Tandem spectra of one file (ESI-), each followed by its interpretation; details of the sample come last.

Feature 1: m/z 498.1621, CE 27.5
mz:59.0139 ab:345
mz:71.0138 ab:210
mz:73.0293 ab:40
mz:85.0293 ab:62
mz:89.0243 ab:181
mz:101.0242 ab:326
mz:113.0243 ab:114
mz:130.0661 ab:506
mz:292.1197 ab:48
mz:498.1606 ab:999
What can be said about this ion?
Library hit: O=C(O)Cc1cn(C2OC(CO)C(O)C(O)C2OC2OC(CO)C(O)C(O)C2O)c2ccccc12; C22H29NO12; [M-H]-. No standard was run, so an isomer is possible. Belongs to Nucleoside and nucleotide analogues.
Annotated peaks: 498.1606 C22H28NO12- (precursor); 292.1197 C15H18NO5-; 130.0661 C9H8N-; 113.0243 C5H5O3-; 101.0242 C4H5O3-; 89.0243 C3H5O3-; 85.0293 C4H5O2-; 73.0293 C3H5O2-; 71.0138 C3H3O2-; 59.0139 C2H3O2-

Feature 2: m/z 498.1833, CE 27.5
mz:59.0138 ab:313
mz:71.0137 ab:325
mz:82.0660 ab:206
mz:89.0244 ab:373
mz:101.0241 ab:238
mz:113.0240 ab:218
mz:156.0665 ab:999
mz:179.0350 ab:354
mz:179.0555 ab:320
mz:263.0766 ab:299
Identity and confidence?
Likely formula C19H33NO14 ([M-H]-, ion C19H32NO14-).
Annotated peaks: 179.0555 C6H11O6-; 179.0350 C9H7O4-; 156.0665 C7H10NO3-; 113.0240 C5H5O3-; 101.0241 C4H5O3-; 89.0244 C3H5O3-; 82.0660 C5H8N-; 71.0137 C3H3O2-; 59.0138 C2H3O2-

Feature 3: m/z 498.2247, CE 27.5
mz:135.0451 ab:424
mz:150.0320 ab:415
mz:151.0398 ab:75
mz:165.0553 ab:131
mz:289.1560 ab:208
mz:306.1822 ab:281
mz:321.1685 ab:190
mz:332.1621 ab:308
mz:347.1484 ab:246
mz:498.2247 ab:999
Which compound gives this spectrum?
Likely formula C26H33N3O7 ([M-H]-, ion C26H32N3O7-).
Annotated peaks: 498.2247 C26H32N3O7- (precursor); 347.1484 C17H21N3O5-•; 332.1621 C17H22N3O4-; 306.1822 C16H24N3O3-; 289.1560 C16H21N2O3-; 165.0553 C9H9O3-; 151.0398 C8H7O3-; 150.0320 C6H4N3O2-; 135.0451 C8H7O2-
Candidates for C26H33N3O7 [M-H]-, with the chance of each: COc1cc(C=CC(=O)NCCCCNCCCNC(=O)C=Cc2ccc(O)c(O)c2)cc(O)c1O (in silico), p=12%; COc1cc(C=CC(=O)N(CCCN)CCCCNC(=O)C=Cc2ccc(O)c(O)c2)cc(O)c1O, p=10%; COc1c(O)ccc(C=CC(=O)NCCCCNCCCNC(=O)C=Cc2ccc(O)c(O)c2)c1O (in silico), p=7%; not listed, p=71%

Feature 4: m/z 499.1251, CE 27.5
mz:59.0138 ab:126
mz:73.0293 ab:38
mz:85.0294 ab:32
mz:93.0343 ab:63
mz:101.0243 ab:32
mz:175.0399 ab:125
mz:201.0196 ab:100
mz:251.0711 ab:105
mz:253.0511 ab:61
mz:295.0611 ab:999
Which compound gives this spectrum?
Likely formula C25H24O11 ([M-H]-, ion C25H23O11-).
Annotated peaks: 295.0611 C17H11O5-; 253.0511 C15H9O4-; 251.0711 C16H11O3-; 175.0399 C10H7O3-; 93.0343 C6H5O-; 59.0138 C2H3O2-

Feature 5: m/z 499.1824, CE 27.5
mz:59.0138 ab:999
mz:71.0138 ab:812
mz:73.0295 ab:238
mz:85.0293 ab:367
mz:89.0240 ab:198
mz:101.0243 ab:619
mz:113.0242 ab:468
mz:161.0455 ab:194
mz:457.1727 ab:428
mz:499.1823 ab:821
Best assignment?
Likely formula C23H32O12 ([M-H]-, ion C23H31O12-).
Annotated peaks: 499.1823 C23H31O12- (precursor); 457.1727 C21H29O11-; 161.0455 C6H9O5-; 113.0242 C5H5O3-; 101.0243 C4H5O3-; 89.0240 C3H5O3-; 85.0293 C4H5O2-; 73.0295 C3H5O2-; 71.0138 C3H3O2-; 59.0138 C2H3O2-

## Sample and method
Species named by the depositors: Selaginella moellendorffii
Acquired on: Q Exactive
Project: Reference metabolome of Selaginella moellendorffii, several tissues, redundant spectra removed
